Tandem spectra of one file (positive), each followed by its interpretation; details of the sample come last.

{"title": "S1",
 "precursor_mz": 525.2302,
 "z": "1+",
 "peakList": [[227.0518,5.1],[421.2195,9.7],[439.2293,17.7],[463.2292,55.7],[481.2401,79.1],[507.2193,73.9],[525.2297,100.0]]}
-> Ion C24H38NaO11+, likely [M+Na]+ of C24H38O11; structure open. Estimated probability 0.95. Observed at 5.4 min.
Annotated peaks: 227.0518 C8H12NaO6+; 421.2195 C21H34NaO7+ (loss of C3H4O4); 439.2293 C21H36NaO8+ (loss of C3H2O3); 463.2292 C23H36NaO8+ (loss of CH2O3); 481.2401 C23H38NaO9+ (loss of CO2); 507.2193 C24H36NaO10+ (loss of H2O); 525.2297 precursor

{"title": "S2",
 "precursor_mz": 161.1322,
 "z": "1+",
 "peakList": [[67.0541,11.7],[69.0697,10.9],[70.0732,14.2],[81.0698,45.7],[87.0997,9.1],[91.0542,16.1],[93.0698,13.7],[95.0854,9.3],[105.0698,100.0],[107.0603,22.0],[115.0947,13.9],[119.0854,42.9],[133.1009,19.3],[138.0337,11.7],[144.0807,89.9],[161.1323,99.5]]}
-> Ion formula C12H17+; adduct and structure open. Estimated probability 0.99. Observed at 5.4 min.
Annotated peaks: 67.0541 C5H7+ (loss of C7H10); 69.0697 C5H9+ (loss of C7H8); 81.0698 C6H9+ (loss of C6H8); 91.0542 C7H7+ (loss of C5H10); 93.0698 C7H9+ (loss of C5H8); 95.0854 C7H11+ (loss of C5H6); 105.0698 C8H9+ (loss of C4H8); 119.0854 C9H11+ (loss of C3H6); 133.1009 C10H13+ (loss of C2H4); 161.1323 precursor

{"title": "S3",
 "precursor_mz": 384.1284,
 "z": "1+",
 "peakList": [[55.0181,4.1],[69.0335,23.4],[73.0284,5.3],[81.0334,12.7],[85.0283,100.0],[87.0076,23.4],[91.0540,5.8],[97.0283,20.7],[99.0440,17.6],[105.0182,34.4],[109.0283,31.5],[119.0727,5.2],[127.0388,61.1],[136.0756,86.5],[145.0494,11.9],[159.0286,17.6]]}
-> Ion formula C17H22NO9+; adduct and structure open. Estimated probability 0.97. Observed at 5.5 min.
Annotated peaks: 55.0181 C3H3O+; 69.0335 C4H5O+; 73.0284 C3H5O2+; 81.0334 C5H5O+; 85.0283 C4H5O2+; 87.0076 C3H3O3+; 91.0540 C7H7+; 97.0283 C5H5O2+; 99.0440 C5H7O2+; 105.0182 C3H5O4+; 109.0283 C6H5O2+; 127.0388 C6H7O3+; 136.0756 C8H10NO+; 145.0494 C6H9O4+; 159.0286 C6H7O5+

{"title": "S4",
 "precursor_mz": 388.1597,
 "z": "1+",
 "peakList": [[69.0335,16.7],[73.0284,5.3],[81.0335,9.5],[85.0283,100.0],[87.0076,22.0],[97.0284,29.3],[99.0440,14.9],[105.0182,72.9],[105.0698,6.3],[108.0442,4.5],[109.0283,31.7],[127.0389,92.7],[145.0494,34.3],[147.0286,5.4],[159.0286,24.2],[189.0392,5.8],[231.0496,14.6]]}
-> Ion C17H26NO9+, likely [M+NH4]+ of C17H22O9; structure open. Class: Organooxygen compounds. Estimated probability 0.99. Observed at 5.5 min.
Structure candidates for C17H22O9 [M+NH4]+, most likely first: O=C(O)CC(=O)OCC1OC(OCCc2ccccc2)C(O)C(O)C1O (in silico) (15%); something else (85%)
Annotated peaks: 69.0335 C4H5O+; 73.0284 C3H5O2+; 81.0335 C5H5O+; 85.0283 C4H5O2+; 87.0076 C3H3O3+; 97.0284 C5H5O2+; 99.0440 C5H7O2+; 105.0182 C3H5O4+; 105.0698 C8H9+; 109.0283 C6H5O2+; 127.0389 C6H7O3+; 145.0494 C6H9O4+; 147.0286 C5H7O5+; 159.0286 C6H7O5+; 189.0392 C7H9O6+ (loss of C10H17NO3); 231.0496 C9H11O7+ (loss of C8H15NO2)

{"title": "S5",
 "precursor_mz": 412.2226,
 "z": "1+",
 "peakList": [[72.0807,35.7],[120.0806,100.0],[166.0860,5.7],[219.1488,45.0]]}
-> Ion C23H30N3O4+, likely [M+H]+ of C23H29N3O4; structure open. Estimated probability 1.00. Observed at 5.5 min.
Structure candidates for C23H29N3O4 [M+H]+, most likely first: Val-Phe-Phe, CC(C)C(N)C(=O)NC(Cc1ccccc1)C(=O)NC(Cc1ccccc1)C(=O)O (30%); Phe-Val-Phe, CC(C)C(NC(=O)C(N)Cc1ccccc1)C(=O)NC(Cc1ccccc1)C(=O)O (4%); something else (66%)
Annotated peaks: 72.0807 C4H10N+; 120.0806 C8H10N+; 166.0860 C9H12NO2+; 219.1488 C13H19N2O+ (loss of C10H11NO3)

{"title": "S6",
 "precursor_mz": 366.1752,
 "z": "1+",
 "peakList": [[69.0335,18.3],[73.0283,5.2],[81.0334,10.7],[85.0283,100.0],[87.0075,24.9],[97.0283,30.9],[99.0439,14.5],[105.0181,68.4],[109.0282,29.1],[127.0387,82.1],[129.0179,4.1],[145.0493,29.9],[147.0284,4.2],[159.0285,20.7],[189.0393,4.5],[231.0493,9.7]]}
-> Ion C15H28NO9+, likely [M+NH4]+ of C15H24O9; structure open. Estimated probability 1.00. Observed at 5.6 min.
Structure candidates for C15H24O9 [M+NH4]+, most likely first: CCC=CCCOC1OC(COC(=O)CC(=O)O)C(O)C(O)C1O (43%); something else (57%)
Annotated peaks: 69.0335 C4H5O+; 73.0283 C3H5O2+; 81.0334 C5H5O+; 85.0283 C4H5O2+; 87.0075 C3H3O3+; 97.0283 C5H5O2+; 99.0439 C5H7O2+; 105.0181 C3H5O4+; 109.0282 C6H5O2+; 127.0387 C6H7O3+; 129.0179 C5H5O4+; 145.0493 C6H9O4+; 147.0284 C5H7O5+; 159.0285 C6H7O5+; 189.0393 C7H9O6+ (loss of C8H19NO3)

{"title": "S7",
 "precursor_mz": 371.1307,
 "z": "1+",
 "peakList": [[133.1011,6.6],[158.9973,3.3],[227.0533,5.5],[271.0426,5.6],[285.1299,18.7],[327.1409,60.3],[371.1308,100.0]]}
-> Ion C15H24NaO9+, likely [M+Na]+ of C15H24O9; structure open. Class: Fatty Acyls. Estimated probability 0.96. Observed at 5.6 min.
Structure candidates for C15H24O9 [M+Na]+, most likely first: CCC=CCCOC1OC(COC(=O)CC(=O)O)C(O)C(O)C1O (45%); something else (55%)
Annotated peaks: 133.1011 C10H13+; 227.0533 C8H12NaO6+ (loss of C7H12O3); 271.0426 C9H12NaO8+ (loss of C6H12O); 285.1299 C12H22NaO6+ (loss of C3H2O3); 327.1409 C14H24NaO7+ (loss of CO2); 371.1308 precursor

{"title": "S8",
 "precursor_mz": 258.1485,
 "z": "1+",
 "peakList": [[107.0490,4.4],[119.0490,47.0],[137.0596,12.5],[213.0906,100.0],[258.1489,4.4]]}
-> Ion formula C16H20NO2+; adduct and structure open. Class: Benzene and substituted derivatives. Estimated probability 1.00. Observed at 5.6 min.
Annotated peaks: 107.0490 C7H7O+ (loss of C9H13NO); 119.0490 C8H7O+ (loss of C8H13NO); 137.0596 C8H9O2+ (loss of C8H11N); 213.0906 C14H13O2+ (loss of C2H7N); 258.1489 precursor

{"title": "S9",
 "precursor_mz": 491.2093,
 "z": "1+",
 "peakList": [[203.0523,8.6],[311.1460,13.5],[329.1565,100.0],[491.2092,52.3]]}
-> Ion C20H36NaO12+, likely [M+Na]+ of C20H36O12; structure open. Estimated probability 0.98. Observed at 5.6 min.
Annotated peaks: 203.0523 C6H12NaO6+; 311.1460 C14H24NaO6+ (loss of C6H12O6); 329.1565 C14H26NaO7+ (loss of C6H10O5); 491.2092 precursor

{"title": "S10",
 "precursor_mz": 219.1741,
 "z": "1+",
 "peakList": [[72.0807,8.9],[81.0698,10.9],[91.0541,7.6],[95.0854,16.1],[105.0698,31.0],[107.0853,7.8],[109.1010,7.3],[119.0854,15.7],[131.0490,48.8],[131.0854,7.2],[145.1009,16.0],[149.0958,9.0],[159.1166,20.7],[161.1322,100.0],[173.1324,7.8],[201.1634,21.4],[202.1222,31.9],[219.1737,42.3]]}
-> Ion formula C15H23O+; adduct and structure open. Estimated probability 1.00. Observed at 5.6 min.
Annotated peaks: 81.0698 C6H9+ (loss of C9H14O); 91.0541 C7H7+ (loss of C8H16O); 95.0854 C7H11+ (loss of C8H12O); 105.0698 C8H9+ (loss of C7H14O); 107.0853 C8H11+ (loss of C7H12O); 109.1010 C8H13+ (loss of C7H10O); 119.0854 C9H11+ (loss of C6H12O); 131.0854 C10H11+ (loss of C5H12O); 145.1009 C11H13+ (loss of C4H10O); 149.0958 C10H13O+ (loss of C5H10); 159.1166 C12H15+ (loss of C3H8O); 161.1322 C12H17+ (loss of C3H6O); 173.1324 C13H17+ (loss of C2H6O); 201.1634 C15H21+ (loss of H2O); 219.1737 precursor

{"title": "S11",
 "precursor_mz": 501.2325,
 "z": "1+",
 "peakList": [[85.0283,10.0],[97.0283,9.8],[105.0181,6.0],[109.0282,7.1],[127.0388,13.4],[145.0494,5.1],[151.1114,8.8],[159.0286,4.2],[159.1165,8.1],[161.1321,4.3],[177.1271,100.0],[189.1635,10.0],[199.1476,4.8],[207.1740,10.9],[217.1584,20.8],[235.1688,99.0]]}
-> Ion formula C24H37O11+; adduct and structure open. Estimated probability 0.97. Observed at 5.7 min.
Annotated peaks: 85.0283 C4H5O2+; 97.0283 C5H5O2+; 105.0181 C3H5O4+; 109.0282 C6H5O2+; 127.0388 C6H7O3+; 145.0494 C6H9O4+; 151.1114 C10H15O+; 159.0286 C6H7O5+; 159.1165 C12H15+; 161.1321 C12H17+; 177.1271 C12H17O+; 189.1635 C14H21+; 199.1476 C15H19+; 207.1740 C14H23O+; 217.1584 C15H21O+; 235.1688 C15H23O2+

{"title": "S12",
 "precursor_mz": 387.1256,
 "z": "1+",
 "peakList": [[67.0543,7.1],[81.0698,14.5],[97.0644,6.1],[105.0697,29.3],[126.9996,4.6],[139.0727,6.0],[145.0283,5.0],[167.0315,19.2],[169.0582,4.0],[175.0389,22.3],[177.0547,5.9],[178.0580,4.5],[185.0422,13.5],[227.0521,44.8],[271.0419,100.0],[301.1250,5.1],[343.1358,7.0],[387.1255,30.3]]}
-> Ion C15H24NaO10+, likely [M+Na]+ of C15H24O10; structure open. Estimated probability 0.98. Observed at 5.7 min.
Structure candidates for C15H24O10 [M+Na]+, most likely first: CCCCCC(=O)OC1OC(COC(=O)CC(=O)O)C(O)C(O)C1O (in silico) (17%); something else (83%)
Annotated peaks: 67.0543 C5H7+; 81.0698 C6H9+; 97.0644 C6H9O+; 105.0697 C8H9+; 126.9996 C3H4NaO4+; 139.0727 C6H12NaO2+; 145.0283 C9H5O2+; 167.0315 C6H8NaO4+; 175.0389 C10H7O3+; 177.0547 C10H9O3+; 185.0422 C6H10NaO5+; 227.0521 C8H12NaO6+ (loss of C7H12O4); 271.0419 C9H12NaO8+ (loss of C6H12O2); 301.1250 C12H22NaO7+ (loss of C3H2O3); 343.1358 C14H24NaO8+ (loss of CO2); 387.1255 precursor

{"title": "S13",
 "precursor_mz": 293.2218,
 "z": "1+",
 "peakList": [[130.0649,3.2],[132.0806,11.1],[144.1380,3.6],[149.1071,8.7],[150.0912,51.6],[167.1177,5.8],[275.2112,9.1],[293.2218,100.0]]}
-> Ion C17H29N2O2+, likely [M+H]+ of C17H28N2O2; structure open. Estimated probability 0.99. Observed at 5.7 min.
Annotated peaks: 130.0649 C9H8N+ (loss of C8H21NO2); 132.0806 C9H10N+ (loss of C8H19NO2); 144.1380 C8H18NO+ (loss of C9H11NO); 149.1071 C9H13N2+ (loss of C8H16O2); 150.0912 C9H12NO+ (loss of C8H17NO); 167.1177 C9H15N2O+ (loss of C8H14O); 275.2112 C17H27N2O+ (loss of H2O); 293.2218 precursor

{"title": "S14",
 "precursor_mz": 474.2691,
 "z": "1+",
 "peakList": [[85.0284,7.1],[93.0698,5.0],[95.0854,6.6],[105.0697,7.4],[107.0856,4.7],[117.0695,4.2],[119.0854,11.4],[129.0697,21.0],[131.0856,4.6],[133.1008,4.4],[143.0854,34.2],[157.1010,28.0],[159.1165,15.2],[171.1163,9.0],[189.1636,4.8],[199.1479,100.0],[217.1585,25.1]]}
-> Ion C23H40NO9+, likely [M+NH4]+ of C23H36O9; structure open. Class: Prenol lipids. Estimated probability 0.99. Observed at 5.7 min.
Annotated peaks: 85.0284 C4H5O2+; 93.0698 C7H9+; 95.0854 C7H11+; 105.0697 C8H9+; 107.0856 C8H11+; 117.0695 C9H9+; 119.0854 C9H11+; 129.0697 C10H9+; 131.0856 C10H11+; 133.1008 C10H13+; 143.0854 C11H11+; 157.1010 C12H13+; 159.1165 C12H15+; 171.1163 C13H15+; 189.1636 C14H21+; 199.1479 C15H19+; 217.1585 C15H21O+

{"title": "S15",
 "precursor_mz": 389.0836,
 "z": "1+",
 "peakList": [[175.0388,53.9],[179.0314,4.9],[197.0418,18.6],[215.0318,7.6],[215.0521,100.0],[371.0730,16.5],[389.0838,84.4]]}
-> Level 3: related to the [M+Na]+ ion of Methyl chlorogenate, COC(=O)C1(O)CC(O)C(O)C(OC(=O)C=Cc2ccc(O)c(O)c2)C1, with -H2 (-2.0157 Da). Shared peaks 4, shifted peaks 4. So [M+Na]+ of C17H18O9. Reads as two fewer hydrogens (one more ring or double bond). The formula is firmer than the structure. Observed at 5.7 min.
Annotated peaks: 175.0388 C10H7O3+; 179.0314 C7H8NaO4+; 197.0418 C7H10NaO5+ (loss of C10H8O4); 215.0318 C10H8NaO4+ (loss of C7H10O5); 215.0521 C7H12NaO6+ (loss of C10H6O3); 371.0730 C17H16NaO8+ (loss of H2O); 389.0838 precursor

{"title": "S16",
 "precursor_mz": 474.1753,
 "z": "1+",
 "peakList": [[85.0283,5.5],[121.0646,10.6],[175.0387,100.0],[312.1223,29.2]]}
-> Formula only (level 4): ion C24H28NO9+; adduct uncertain. Observed at 5.8 min.
Annotated peaks: 85.0283 C4H5O2+; 121.0646 C8H9O+; 175.0387 C10H7O3+; 312.1223 C18H18NO4+ (loss of C6H10O5)

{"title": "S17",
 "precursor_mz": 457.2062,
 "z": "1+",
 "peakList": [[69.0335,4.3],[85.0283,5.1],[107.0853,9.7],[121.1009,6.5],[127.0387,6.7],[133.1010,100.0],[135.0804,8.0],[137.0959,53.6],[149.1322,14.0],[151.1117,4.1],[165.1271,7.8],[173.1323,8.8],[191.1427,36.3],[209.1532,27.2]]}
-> Ion formula C22H33O10+; adduct and structure open. Class: Fatty Acyls. Estimated probability 1.00. Observed at 5.8 min.
Annotated peaks: 69.0335 C4H5O+; 85.0283 C4H5O2+; 107.0853 C8H11+; 121.1009 C9H13+; 127.0387 C6H7O3+; 133.1010 C10H13+; 135.0804 C9H11O+; 137.0959 C9H13O+; 149.1322 C11H17+; 151.1117 C10H15O+; 165.1271 C11H17O+; 173.1323 C13H17+; 191.1427 C13H19O+; 209.1532 C13H21O2+

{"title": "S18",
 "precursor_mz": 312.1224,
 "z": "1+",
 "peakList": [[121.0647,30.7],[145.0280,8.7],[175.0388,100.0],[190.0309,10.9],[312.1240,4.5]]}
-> Ion formula C18H18NO4+; adduct and structure open. Class: Cinnamic acids and derivatives. Estimated probability 1.00. Observed at 5.8 min.
Annotated peaks: 121.0647 C8H9O+ (loss of C10H9NO3); 145.0280 C9H5O2+ (loss of C9H13NO2); 175.0388 C10H7O3+ (loss of C8H11NO); 312.1240 precursor

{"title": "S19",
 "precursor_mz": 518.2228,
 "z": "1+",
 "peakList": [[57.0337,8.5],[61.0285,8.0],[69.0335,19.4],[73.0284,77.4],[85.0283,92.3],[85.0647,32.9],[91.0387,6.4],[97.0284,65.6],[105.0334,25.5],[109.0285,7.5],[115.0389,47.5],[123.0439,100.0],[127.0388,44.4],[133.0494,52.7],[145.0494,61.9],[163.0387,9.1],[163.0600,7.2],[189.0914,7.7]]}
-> Ion C23H36NO12+, likely [M+NH4]+ of C23H32O12; structure open. Estimated probability 0.98. Observed at 5.8 min.
Annotated peaks: 57.0337 C3H5O+; 61.0285 C2H5O2+; 69.0335 C4H5O+; 73.0284 C3H5O2+; 85.0283 C4H5O2+; 85.0647 C5H9O+; 91.0387 C3H7O3+; 97.0284 C5H5O2+; 105.0334 C7H5O+; 109.0285 C6H5O2+; 115.0389 C5H7O3+; 123.0439 C7H7O2+; 127.0388 C6H7O3+; 133.0494 C5H9O4+; 145.0494 C6H9O4+; 163.0387 C9H7O3+; 163.0600 C6H11O5+; 189.0914 C12H13O2+

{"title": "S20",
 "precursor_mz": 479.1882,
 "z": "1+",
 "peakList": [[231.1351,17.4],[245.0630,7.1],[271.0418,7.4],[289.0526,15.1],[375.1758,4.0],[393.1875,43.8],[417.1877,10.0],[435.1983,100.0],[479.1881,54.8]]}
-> Ion C22H32NaO10+, likely [M+Na]+ of C22H32O10; structure open. Estimated probability 0.97. Observed at 5.8 min.
Structure candidates for C22H32O10 [M+Na]+, most likely first: CC1=CC(=O)CC(C)(C)C1C=CC(C)OC1OC(COC(=O)CC(=O)O)C(O)C(O)C1O (in silico) (16%); something else (84%)
Annotated peaks: 231.1351 C13H20NaO2+; 245.0630 C8H14NaO7+; 271.0418 C9H12NaO8+; 289.0526 C9H14NaO9+ (loss of C13H18O); 393.1875 C19H30NaO7+ (loss of C3H2O3); 417.1877 C21H30NaO7+ (loss of CH2O3); 435.1983 C21H32NaO8+ (loss of CO2); 479.1881 precursor

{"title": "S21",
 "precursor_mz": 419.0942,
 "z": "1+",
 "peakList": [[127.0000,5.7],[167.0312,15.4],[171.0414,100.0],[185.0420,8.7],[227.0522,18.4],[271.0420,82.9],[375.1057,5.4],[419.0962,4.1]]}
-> Ion C18H20NaO10+, likely [M+Na]+ of C18H20O10; structure open. Estimated probability 0.99. Observed at 5.8 min.
Structure candidates for C18H20O10 [M+Na]+, most likely first: O=C(O)CC(=O)OCC1OC(OC(=O)C=Cc2ccccc2)C(O)C(O)C1O (in silico) (20%); something else (80%)
Annotated peaks: 127.0000 C3H4NaO4+; 167.0312 C6H8NaO4+; 171.0414 C9H8NaO2+; 185.0420 C6H10NaO5+; 227.0522 C8H12NaO6+ (loss of C10H8O4); 271.0420 C9H12NaO8+ (loss of C9H8O2); 375.1057 C17H20NaO8+ (loss of CO2); 419.0962 precursor

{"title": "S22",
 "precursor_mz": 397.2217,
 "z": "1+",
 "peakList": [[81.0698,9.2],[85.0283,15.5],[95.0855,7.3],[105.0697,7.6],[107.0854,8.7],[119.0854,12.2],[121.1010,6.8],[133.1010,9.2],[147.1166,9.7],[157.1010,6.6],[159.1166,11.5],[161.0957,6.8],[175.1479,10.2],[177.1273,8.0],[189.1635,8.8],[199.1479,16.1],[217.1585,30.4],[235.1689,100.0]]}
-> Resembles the [M+H]+ spectrum of a known compound (CC1=C2CC(=O)C(C)C2CC(O)(C(C)(C)O)C(OC2OC(CO)C(O)C(O)C2O)C1, m/z 431.2276); the precursor differs by -H2O2. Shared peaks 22, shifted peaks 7. Ion C21H33O7+, neutral C21H32O7. The formula is firmer than the structure. Observed at 5.8 min.
Annotated peaks: 81.0698 C6H9+; 85.0283 C4H5O2+; 95.0855 C7H11+; 105.0697 C8H9+; 107.0854 C8H11+; 119.0854 C9H11+; 121.1010 C9H13+; 133.1010 C10H13+; 147.1166 C11H15+; 159.1166 C12H15+; 175.1479 C13H19+; 199.1479 C15H19+ (loss of C6H14O7); 217.1585 C15H21O+ (loss of C6H12O6); 235.1689 C15H23O2+ (loss of C6H10O5)

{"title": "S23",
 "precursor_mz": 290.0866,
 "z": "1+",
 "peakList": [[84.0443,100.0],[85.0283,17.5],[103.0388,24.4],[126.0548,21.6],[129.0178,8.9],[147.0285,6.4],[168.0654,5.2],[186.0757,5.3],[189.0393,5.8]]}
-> Ion formula C11H16NO8+; adduct and structure open. Estimated probability 0.98. Observed at 5.8 min.
Annotated peaks: 84.0443 C4H6NO+; 85.0283 C4H5O2+; 103.0388 C4H7O3+ (loss of C7H9NO5); 126.0548 C6H8NO2+ (loss of C5H8O6); 129.0178 C5H5O4+ (loss of C6H11NO4); 147.0285 C5H7O5+ (loss of C6H9NO3); 168.0654 C8H10NO3+ (loss of C3H6O5); 186.0757 C8H12NO4+ (loss of C3H4O4); 189.0393 C7H9O6+ (loss of C4H7NO2)

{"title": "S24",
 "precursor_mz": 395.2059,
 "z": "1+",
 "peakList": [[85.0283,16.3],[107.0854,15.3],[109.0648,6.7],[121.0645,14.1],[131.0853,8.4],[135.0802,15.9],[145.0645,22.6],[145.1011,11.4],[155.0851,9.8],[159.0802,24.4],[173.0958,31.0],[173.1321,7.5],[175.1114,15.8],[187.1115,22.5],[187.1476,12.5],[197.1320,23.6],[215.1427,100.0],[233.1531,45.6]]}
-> Ion formula C21H31O7+; adduct and structure open. Estimated probability 0.99. Observed at 5.9 min.
Annotated peaks: 85.0283 C4H5O2+; 107.0854 C8H11+; 109.0648 C7H9O+; 121.0645 C8H9O+; 131.0853 C10H11+; 135.0802 C9H11O+; 145.0645 C10H9O+; 145.1011 C11H13+; 155.0851 C12H11+; 159.0802 C11H11O+; 173.0958 C12H13O+; 173.1321 C13H17+; 175.1114 C12H15O+; 187.1115 C13H15O+; 187.1476 C14H19+; 197.1320 C15H17+ (loss of C6H14O7); 215.1427 C15H19O+ (loss of C6H12O6); 233.1531 C15H21O2+ (loss of C6H10O5)

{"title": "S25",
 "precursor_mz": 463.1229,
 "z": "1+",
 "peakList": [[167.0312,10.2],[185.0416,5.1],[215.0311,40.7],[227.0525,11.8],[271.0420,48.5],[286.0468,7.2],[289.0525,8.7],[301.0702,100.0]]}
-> Not annotated. Observed at 5.9 min.

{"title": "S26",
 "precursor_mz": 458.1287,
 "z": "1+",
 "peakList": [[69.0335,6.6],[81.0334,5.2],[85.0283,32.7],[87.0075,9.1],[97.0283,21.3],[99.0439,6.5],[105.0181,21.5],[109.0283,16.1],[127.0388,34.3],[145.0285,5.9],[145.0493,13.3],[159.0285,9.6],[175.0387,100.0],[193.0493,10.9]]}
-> Ion C19H24NO12+, likely [M+NH4]+ of C19H20O12; structure open. Estimated probability 0.98. Observed at 5.9 min.
Annotated peaks: 69.0335 C4H5O+; 81.0334 C5H5O+; 85.0283 C4H5O2+; 87.0075 C3H3O3+; 97.0283 C5H5O2+; 99.0439 C5H7O2+; 105.0181 C3H5O4+; 109.0283 C6H5O2+; 127.0388 C6H7O3+; 145.0285 C9H5O2+; 145.0493 C6H9O4+; 159.0285 C6H7O5+; 175.0387 C10H7O3+; 193.0493 C10H9O4+

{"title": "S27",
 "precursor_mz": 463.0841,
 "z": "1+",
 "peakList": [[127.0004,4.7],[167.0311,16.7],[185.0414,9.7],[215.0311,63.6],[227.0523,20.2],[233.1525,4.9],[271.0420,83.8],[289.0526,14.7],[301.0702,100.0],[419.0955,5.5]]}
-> Ion C19H20NaO12+, likely [M+Na]+ of C19H20O12; structure open. Another ion of the same compound would help confirm this. Estimated probability 0.92. Observed at 5.9 min.
Annotated peaks: 127.0004 C3H4NaO4+; 167.0311 C6H8NaO4+; 185.0414 C6H10NaO5+; 215.0311 C10H8NaO4+; 227.0523 C8H12NaO6+; 271.0420 C9H12NaO8+ (loss of C10H8O4); 289.0526 C9H14NaO9+ (loss of C10H6O3); 301.0702 C16H13O6+ (loss of C3H7NaO6); 419.0955 C18H20NaO10+ (loss of CO2)

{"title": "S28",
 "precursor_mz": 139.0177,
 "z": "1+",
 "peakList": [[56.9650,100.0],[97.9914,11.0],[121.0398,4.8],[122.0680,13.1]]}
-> Unknown. Observed at 6.0 min.

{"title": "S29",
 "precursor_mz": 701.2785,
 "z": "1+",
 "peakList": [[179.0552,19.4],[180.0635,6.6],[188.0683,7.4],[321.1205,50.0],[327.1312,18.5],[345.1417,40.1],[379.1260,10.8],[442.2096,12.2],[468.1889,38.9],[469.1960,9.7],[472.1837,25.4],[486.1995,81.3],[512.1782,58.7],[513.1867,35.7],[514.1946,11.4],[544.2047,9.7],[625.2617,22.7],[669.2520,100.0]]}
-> Ion C35H42N4NaO10+, likely [M+Na]+ of C35H42N4O10; structure open. Class: Tetrapyrroles and derivatives. Estimated probability 0.93. Observed at 6.0 min.
Structure candidates for C35H42N4O10 [M+Na]+, most likely first: Hv-NCC-1, COC(=O)C1C(=O)c2c([nH]c(Cc3[nH]c(C=O)c(C)c3CCO)c2C)C1c1[nH]c(CC2NC(=O)C(C(O)CO)=C2C)c(C)c1CCC(=O)O (40%); something else (60%)
Annotated peaks: 180.0635 C7H11NNaO3+; 188.0683 C9H11NNaO2+; 321.1205 C17H18N2NaO3+; 327.1312 C16H20N2NaO4+; 345.1417 C16H22N2NaO5+; 379.1260 C19H20N2NaO5+; 442.2096 C25H29N3NaO3+; 468.1889 C26H27N3NaO4+; 469.1960 C25H29N2O7+; 472.1837 C25H27N3NaO5+; 486.1995 C26H29N3NaO5+; 512.1782 C27H27N3NaO6+ (loss of C8H15NO4); 514.1946 C27H29N3NaO6+ (loss of C8H13NO4); 544.2047 C28H31N3NaO7+ (loss of C7H11NO3); 625.2617 C33H38N4NaO7+ (loss of C2H4O3); 669.2520 C34H38N4NaO9+ (loss of CH4O)

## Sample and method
Organism: Nicotiana benthamiana
MS platform: Q Exactive
Study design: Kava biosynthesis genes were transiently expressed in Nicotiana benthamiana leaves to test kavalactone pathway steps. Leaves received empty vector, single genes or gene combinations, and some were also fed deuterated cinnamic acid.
This injection: genotype: transient expression of PmSPS1 and CYP719A26
Project: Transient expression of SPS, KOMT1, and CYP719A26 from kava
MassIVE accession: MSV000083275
